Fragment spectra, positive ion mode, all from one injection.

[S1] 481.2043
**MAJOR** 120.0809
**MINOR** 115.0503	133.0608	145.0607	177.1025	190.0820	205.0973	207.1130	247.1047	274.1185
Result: Likely formula C20H28N6O8 ([M+H]+, ion C20H29N6O8+). Retention time: 124 s.
Peaks: 115.0503: C4H7N2O2+ | 120.0809: C8H10N+ | 133.0608: C4H9N2O3+ | 145.0607: C5H9N2O3+ | 177.1025: C10H13N2O+ | 190.0820: C6H12N3O4+ | 205.0973: C11H13N2O2+ | 207.1130: C11H15N2O2+ | 247.1047: C8H15N4O5+ | 274.1185: C14H16N3O3+

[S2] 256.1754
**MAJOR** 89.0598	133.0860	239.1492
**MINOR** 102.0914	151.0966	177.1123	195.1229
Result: Best structure, with high confidence: pentaethylene glycol, OCCOCCOCCOCCOCCO (C10H22O6, [M+NH4]+). Class: Organooxygen compounds. Retention time: 121 s.
Structure candidates for C10H22O6 [M+NH4]+, most likely first: pentaethylene glycol, OCCOCCOCCOCCOCCO: 0.91 | something else: 0.09
Peaks: 89.0598: C4H9O2+ | 133.0860: C6H13O3+ | 151.0966: C6H15O4+ | 177.1123: C8H17O4+ loss of C2H9NO2 | 195.1229: C8H19O5+ loss of C2H7NO | 239.1492: C10H23O6+ loss of NH3

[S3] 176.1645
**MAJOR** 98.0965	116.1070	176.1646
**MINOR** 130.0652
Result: Likely formula C9H21NO2 ([M+H]+, ion C9H22NO2+). Retention time: 113 s.
Peaks: 98.0965: C6H12N+ loss of C3H10O2 | 116.1070: C6H14NO+ loss of C3H8O | 176.1646: precursor

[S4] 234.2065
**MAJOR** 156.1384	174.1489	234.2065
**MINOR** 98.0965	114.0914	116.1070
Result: Composition C12H28NO3+; not identified further. Class: Organooxygen compounds. Retention time: 113 s.
Peaks: 98.0965: C6H12N+ | 114.0914: C6H12NO+ | 116.1070: C6H14NO+ | 156.1384: C9H18NO+ loss of C3H10O2 | 174.1489: C9H20NO2+ loss of C3H8O | 234.2065: precursor

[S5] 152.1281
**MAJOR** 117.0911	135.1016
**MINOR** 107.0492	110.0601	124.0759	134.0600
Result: Likely formula C6H14O3 ([M+NH4]+, ion C6H18NO3+). Retention time: 110 s.
Structure candidates for C6H14O3 [M+NH4]+, most likely first: Trimethylolpropane, CCC(CO)(CO)CO: 0.25 | 1,1'-oxydi-2-propanol, CC(O)COCC(C)O: 0.13 | 3-(3-hydroxypropoxy)propan-1-ol, OCCCOCCCO: 0.03 | something else: 0.59
Peaks: 117.0911: C6H13O2+ loss of H2O + NH3 | 135.1016: C6H15O3+ loss of NH3

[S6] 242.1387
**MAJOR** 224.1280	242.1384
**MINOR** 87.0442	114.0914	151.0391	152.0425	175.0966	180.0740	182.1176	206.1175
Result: Composition C12H20NO4+; not identified further. Retention time: 123 s.
Peaks: 87.0442: C4H7O2+ | 114.0914: C6H12NO+ | 175.0966: C8H15O4+ loss of C4H5N | 182.1176: C10H16NO2+ loss of C2H4O2 | 206.1175: C12H16NO2+ loss of 2 H2O | 224.1280: C12H18NO3+ loss of H2O | 242.1384: precursor

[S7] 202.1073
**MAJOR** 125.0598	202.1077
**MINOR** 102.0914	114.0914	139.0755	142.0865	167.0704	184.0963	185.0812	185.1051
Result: Composition C9H16NO4+; not identified further. Retention time: 122 s.
Peaks: 125.0598: C7H9O2+ loss of C2H7NO2 | 139.0755: C8H11O2+ loss of CH5NO2 | 167.0704: C9H11O3+ loss of H2O + NH3 | 184.0963: C9H14NO3+ loss of H2O | 185.0812: C9H13O4+ loss of NH3 | 202.1077: precursor

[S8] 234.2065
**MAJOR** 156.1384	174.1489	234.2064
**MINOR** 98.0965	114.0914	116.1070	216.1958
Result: Composition C12H28NO3+; not identified further. Class: Organooxygen compounds. Retention time: 119 s.
Peaks: 98.0965: C6H12N+ | 114.0914: C6H12NO+ | 116.1070: C6H14NO+ | 156.1384: C9H18NO+ loss of C3H10O2 | 174.1489: C9H20NO2+ loss of C3H8O | 216.1958: C12H26NO2+ loss of H2O | 234.2064: precursor

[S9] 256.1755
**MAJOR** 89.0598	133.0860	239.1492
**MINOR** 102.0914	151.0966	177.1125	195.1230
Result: Best structure, with high confidence: pentaethylene glycol, OCCOCCOCCOCCOCCO (C10H22O6, [M+NH4]+). Class: Organooxygen compounds. Retention time: 116 s.
Structure candidates for C10H22O6 [M+NH4]+, most likely first: pentaethylene glycol, OCCOCCOCCOCCOCCO: 0.91 | something else: 0.09
Peaks: 89.0598: C4H9O2+ | 133.0860: C6H13O3+ | 151.0966: C6H15O4+ | 177.1125: C8H17O4+ loss of C2H9NO2 | 195.1230: C8H19O5+ loss of C2H7NO | 239.1492: C10H23O6+ loss of NH3

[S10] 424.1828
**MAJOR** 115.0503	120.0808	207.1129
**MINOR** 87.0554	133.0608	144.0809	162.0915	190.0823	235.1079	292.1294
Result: Likely formula C18H25N5O7 ([M+H]+, ion C18H26N5O7+). Class: Polypeptides. Retention time: 126 s.
Structure candidates for C18H25N5O7 [M+H]+, most likely first: NC(CO)C(=O)NC(Cc1ccccc1)C(=O)NCC(=O)NCC(=O)NCC(=O)O (in silico): 0.17 | something else: 0.83
Peaks: 87.0554: C3H7N2O+ | 115.0503: C4H7N2O2+ | 120.0808: C8H10N+ | 133.0608: C4H9N2O3+ | 144.0809: C10H10N+ | 162.0915: C10H12NO+ | 190.0823: C6H12N3O4+ | 207.1129: C11H15N2O2+ | 235.1079: C12H15N2O3+ | 292.1294: C14H18N3O4+

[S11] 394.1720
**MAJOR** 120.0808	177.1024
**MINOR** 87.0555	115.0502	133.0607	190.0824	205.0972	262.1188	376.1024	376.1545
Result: Likely formula C17H23N5O6 ([M+H]+, ion C17H24N5O6+). Class: Polypeptides. Retention time: 117 s.
Structure candidates for C17H23N5O6 [M+H]+, most likely first: NCC(=O)NCC(=O)NCC(=O)NC(Cc1ccccc1)C(=O)NCC(=O)O (in silico): 0.22 | something else: 0.78
Peaks: 87.0555: C3H7N2O+ | 115.0502: C4H7N2O2+ | 120.0808: C8H10N+ | 133.0607: C4H9N2O3+ | 177.1024: C10H13N2O+ | 190.0824: C6H12N3O4+ | 205.0972: C11H13N2O2+ | 262.1188: C13H16N3O3+

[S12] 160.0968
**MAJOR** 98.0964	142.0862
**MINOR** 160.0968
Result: Likely formula C7H13NO3 ([M+H]+, ion C7H14NO3+). Retention time: 114 s.
Peaks: 98.0964: C6H12N+ loss of CH2O3 | 142.0862: C7H12NO2+ loss of H2O | 160.0968: precursor

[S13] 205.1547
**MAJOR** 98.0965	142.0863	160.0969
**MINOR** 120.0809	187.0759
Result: Composition C9H21N2O3+; not identified further. Retention time: 108 s.
Peaks: 98.0965: C6H12N+ | 120.0809: C8H10N+ loss of CH11NO3 | 142.0863: C7H12NO2+ loss of C2H9NO | 160.0969: C7H14NO3+ loss of C2H7N

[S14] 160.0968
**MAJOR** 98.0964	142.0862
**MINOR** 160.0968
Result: Likely formula C7H13NO3 ([M+H]+, ion C7H14NO3+). Retention time: 108 s.
Peaks: 98.0964: C6H12N+ loss of CH2O3 | 142.0862: C7H12NO2+ loss of H2O | 160.0968: precursor

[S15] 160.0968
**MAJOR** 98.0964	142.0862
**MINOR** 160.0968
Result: Likely formula C7H13NO3 ([M+H]+, ion C7H14NO3+). Retention time: 120 s.
Peaks: 98.0964: C6H12N+ loss of CH2O3 | 142.0862: C7H12NO2+ loss of H2O | 160.0968: precursor

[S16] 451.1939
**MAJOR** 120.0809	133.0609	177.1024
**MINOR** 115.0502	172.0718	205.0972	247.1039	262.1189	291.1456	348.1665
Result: Likely formula C19H26N6O7 ([M+H]+, ion C19H27N6O7+). Retention time: 128 s.
Structure candidates for C19H26N6O7 [M+H]+, most likely first: NCC(=O)NCC(=O)NCC(=O)NC(Cc1ccccc1)C(=O)NCC(=O)NCC(=O)O: 0.14 | NC(Cc1ccccc1)C(=O)NCC(=O)NCC(=O)NCC(=O)NCC(=O)NCC(=O)O: 0.04 | something else: 0.82
Peaks: 115.0502: C4H7N2O2+ | 120.0809: C8H10N+ | 133.0609: C4H9N2O3+ | 172.0718: C6H10N3O3+ | 177.1024: C10H13N2O+ | 205.0972: C11H13N2O2+ | 247.1039: C8H15N4O5+ | 262.1189: C13H16N3O3+ | 291.1456: C14H19N4O3+ | 348.1665: C16H22N5O4+

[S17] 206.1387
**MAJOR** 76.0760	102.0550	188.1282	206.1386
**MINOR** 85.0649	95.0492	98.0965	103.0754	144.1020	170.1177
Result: Level 2: Dexpanthenol | C9H19NO4 | [M+H]+ | CC(C)(CO)C(O)C(=O)NCCCO. Class: Fatty Acyls. Retention time: 112 s.
Peaks: 76.0760: C3H10NO+ | 85.0649: C5H9O+ | 95.0492: C6H7O+ | 102.0550: C4H8NO2+ | 103.0754: C5H11O2+ | 170.1177: C9H16NO2+ loss of 2 H2O | 188.1282: C9H18NO3+ loss of H2O | 206.1386: precursor

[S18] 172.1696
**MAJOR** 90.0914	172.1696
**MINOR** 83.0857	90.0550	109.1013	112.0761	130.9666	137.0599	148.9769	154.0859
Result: Likely formula C10H21NO ([M+H]+, ion C10H22NO+). Retention time: 109 s.
Peaks: 83.0857: C6H11+ loss of C4H11NO | 90.0914: C4H12NO+ loss of C6H10 | 109.1013: C8H13+ loss of C2H9NO | 172.1696: precursor

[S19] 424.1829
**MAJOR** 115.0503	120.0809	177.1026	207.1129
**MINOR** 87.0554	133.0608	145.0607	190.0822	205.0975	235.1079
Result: Likely formula C18H25N5O7 ([M+H]+, ion C18H26N5O7+). Class: Polypeptides. Retention time: 114 s.
Structure candidates for C18H25N5O7 [M+H]+, most likely first: NC(CO)C(=O)NC(Cc1ccccc1)C(=O)NCC(=O)NCC(=O)NCC(=O)O (in silico): 0.17 | something else: 0.83
Peaks: 87.0554: C3H7N2O+ | 115.0503: C4H7N2O2+ | 120.0809: C8H10N+ | 133.0608: C4H9N2O3+ | 145.0607: C5H9N2O3+ | 177.1026: C10H13N2O+ | 190.0822: C6H12N3O4+ | 205.0975: C11H13N2O2+ | 207.1129: C11H15N2O2+ | 235.1079: C12H15N2O3+

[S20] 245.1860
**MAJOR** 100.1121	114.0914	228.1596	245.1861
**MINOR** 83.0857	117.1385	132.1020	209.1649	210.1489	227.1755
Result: Likely formula C12H24N2O3 ([M+H]+, ion C12H25N2O3+). Retention time: 120 s.
Structure candidates for C12H24N2O3 [M+H]+, most likely first: 6-(6-aminohexylamino)-6-oxohexanoic acid, NCCCCCCNC(=O)CCCCC(=O)O (in silico): 0.09 | N-(6-aminohexanoyl)-6-aminohexanoic acid, NCCCCCC(=O)NCCCCCC(=O)O: 0.04 | something else: 0.87
Peaks: 83.0857: C6H11+ | 100.1121: C6H14N+ | 114.0914: C6H12NO+ | 117.1385: C6H17N2+ | 132.1020: C6H14NO2+ | 209.1649: C12H21N2O+ loss of 2 H2O | 210.1489: C12H20NO2+ loss of H2O + NH3 | 227.1755: C12H23N2O2+ loss of H2O | 228.1596: C12H22NO3+ loss of NH3 | 245.1861: precursor

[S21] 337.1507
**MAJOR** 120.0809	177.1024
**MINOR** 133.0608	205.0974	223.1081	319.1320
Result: Likely formula C15H20N4O5 ([M+H]+, ion C15H21N4O5+). Class: Polypeptides. Retention time: 127 s.
Structure candidates for C15H20N4O5 [M+H]+, most likely first: NC(Cc1ccccc1)C(=O)NCC(=O)NCC(=O)NCC(=O)O (in silico): 0.21 | something else: 0.79
Peaks: 120.0809: C8H10N+ | 133.0608: C4H9N2O3+ | 177.1024: C10H13N2O+ | 205.0974: C11H13N2O2+ | 223.1081: C11H15N2O3+

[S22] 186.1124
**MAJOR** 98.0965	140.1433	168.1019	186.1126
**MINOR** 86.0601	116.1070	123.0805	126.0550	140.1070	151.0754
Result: Composition C9H16NO3+; not identified further. Retention time: 115 s.
Peaks: 86.0601: C4H8NO+ | 98.0965: C6H12N+ loss of C3H4O3 | 116.1070: C6H14NO+ loss of C3H2O2 | 123.0805: C8H11O+ loss of CH5NO2 | 126.0550: C6H8NO2+ loss of C3H8O | 140.1070: C8H14NO+ loss of CH2O2 | 151.0754: C9H11O2+ loss of H2O + NH3 | 168.1019: C9H14NO2+ loss of H2O | 186.1126: precursor

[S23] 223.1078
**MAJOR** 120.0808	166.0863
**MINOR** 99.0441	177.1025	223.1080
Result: Putatively Glycyl-L-phenylalanine (C11H14N2O3, [M+H]+): NCC(=O)NC(Cc1ccccc1)C(=O)O Stereochemistry is not determined. Belongs to Organic acids and derivatives / Carboxylic acids and derivatives. Retention time: 124 s.
Peaks: 120.0808: C8H10N+ phenylalanine immonium | 166.0863: C9H12NO2+ loss of C2H3NO | 177.1025: C10H13N2O+ loss of CH2O2 | 223.1080: precursor

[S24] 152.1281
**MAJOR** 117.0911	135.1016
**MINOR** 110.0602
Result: Likely formula C6H14O3 ([M+NH4]+, ion C6H18NO3+). Retention time: 117 s.
Structure candidates for C6H14O3 [M+NH4]+, most likely first: Trimethylolpropane, CCC(CO)(CO)CO: 0.25 | 1,1'-oxydi-2-propanol, CC(O)COCC(C)O: 0.13 | 3-(3-hydroxypropoxy)propan-1-ol, OCCCOCCCO: 0.03 | something else: 0.59
Peaks: 117.0911: C6H13O2+ loss of H2O + NH3 | 135.1016: C6H15O3+ loss of NH3

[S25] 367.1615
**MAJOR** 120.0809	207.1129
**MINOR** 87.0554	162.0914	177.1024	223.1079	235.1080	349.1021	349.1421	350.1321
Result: Likely formula C16H22N4O6 ([M+H]+, ion C16H23N4O6+). Retention time: 118 s.
Peaks: 87.0554: C3H7N2O+ | 120.0809: C8H10N+ | 162.0914: C10H12NO+ | 177.1024: C10H13N2O+ | 207.1129: C11H15N2O2+ | 223.1079: C11H15N2O3+ | 235.1080: C12H15N2O3+

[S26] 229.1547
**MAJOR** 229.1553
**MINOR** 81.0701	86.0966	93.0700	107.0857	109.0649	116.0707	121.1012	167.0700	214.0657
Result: Likely formula C11H20N2O3 ([M+H]+, ion C11H21N2O3+). Retention time: 114 s.
Peaks: 81.0701: C6H9+ | 86.0966: C5H12N+ | 93.0700: C7H9+ | 107.0857: C8H11+ | 109.0649: C7H9O+ | 116.0707: C5H10NO2+ | 121.1012: C9H13+ | 229.1553: precursor

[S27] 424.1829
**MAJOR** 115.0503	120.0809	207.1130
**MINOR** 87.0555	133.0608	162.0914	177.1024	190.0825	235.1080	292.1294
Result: Likely formula C18H25N5O7 ([M+H]+, ion C18H26N5O7+). Class: Polypeptides. Retention time: 120 s.
Structure candidates for C18H25N5O7 [M+H]+, most likely first: NC(CO)C(=O)NC(Cc1ccccc1)C(=O)NCC(=O)NCC(=O)NCC(=O)O (in silico): 0.17 | something else: 0.83
Peaks: 87.0555: C3H7N2O+ | 115.0503: C4H7N2O2+ | 120.0809: C8H10N+ | 133.0608: C4H9N2O3+ | 162.0914: C10H12NO+ | 177.1024: C10H13N2O+ | 190.0825: C6H12N3O4+ | 207.1130: C11H15N2O2+ | 235.1080: C12H15N2O3+ | 292.1294: C14H18N3O4+

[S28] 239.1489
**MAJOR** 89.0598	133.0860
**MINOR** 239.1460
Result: Composition C10H23O6+; not identified further. Class: Organooxygen compounds. Retention time: 125 s.
Peaks: 89.0598: C4H9O2+ | 133.0860: C6H13O3+

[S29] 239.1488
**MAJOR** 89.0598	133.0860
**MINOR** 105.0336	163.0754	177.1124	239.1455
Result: Composition C10H23O6+; not identified further. Class: Organooxygen compounds. Retention time: 119 s.
Peaks: 89.0598: C4H9O2+ | 105.0336: C7H5O+ | 133.0860: C6H13O3+ | 177.1124: C8H17O4+ loss of C2H6O2

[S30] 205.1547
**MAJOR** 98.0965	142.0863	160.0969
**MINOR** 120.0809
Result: Composition C9H21N2O3+; not identified further. Retention time: 114 s.
Peaks: 98.0965: C6H12N+ | 120.0809: C8H10N+ loss of CH11NO3 | 142.0863: C7H12NO2+ loss of C2H9NO | 160.0969: C7H14NO3+ loss of C2H7N

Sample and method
Source given for the study: environmental samples
Instrument: Q Exactive
Study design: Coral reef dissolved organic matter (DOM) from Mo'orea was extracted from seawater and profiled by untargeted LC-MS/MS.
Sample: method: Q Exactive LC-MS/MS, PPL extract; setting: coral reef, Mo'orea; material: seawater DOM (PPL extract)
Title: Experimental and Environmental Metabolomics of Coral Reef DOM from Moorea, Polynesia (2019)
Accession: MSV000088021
